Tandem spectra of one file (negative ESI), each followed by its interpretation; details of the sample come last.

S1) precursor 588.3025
strong (>30%): 588.303 [C28H46NO12- (precursor)] 103.040 [C4H7O3-]
medium (5-30%): 340.213 [C18H30NO5-] 322.202 [C18H28NO4-] 265.093 [C10H17O8-] 224.129 [C12H18NO3-] 181.123 [C11H17O2-] 181.087 [C10H13O3-] 158.119 [C8H16NO2-] 157.087 [C8H13O3-] 156.103 [C8H14NO2-] 139.077 [C8H11O2-] 115.077 [C6H11O2-] 85.030 [C4H5O2-] 83.050 [C5H7O-] 71.014 [C3H3O2-] 59.014 [C2H3O2-]
weak (<5%): 242.139 223.098 [C12H15O4-] 199.097 [C10H15O4-] 163.076 [C10H11O2-] 141.056 [C7H9O3-] 125.061 [C7H9O2-] 113.024 [C5H5O3-] 101.025 [C4H5O3-] 89.024 [C3H5O3-] 81.035 [C5H5O-] 57.035 [C3H5O-]
Result: The ion is C28H46NO12-. Confidence 0.99. CE 27.5.

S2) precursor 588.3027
strong (>30%): 525.307 61.988
medium (5-30%): 530.357 103.040 [C4H7O3-] 99.045 [C5H7O2-]
weak (<5%): 277.217 [C18H29O2-] 85.030 [C4H5O2-] 59.014
Result: Ion formula probably C28H46NO12-. Confidence 0.68. CE 27.5.

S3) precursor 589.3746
strong (>30%): 59.014 [C2H3O2-]
medium (5-30%): 469.332 121.030 [C7H5O2-] 61.988
weak (<5%): 457.296 [C28H41O5-]
Result: The ion is C34H53O8-. Confidence 0.98. CE 27.5.

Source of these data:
Source given for the study: Melia azedarach
Instrument: Q Exactive
Data set: Reference metabolome of Melia azedarach, several tissues, redundant spectra removed
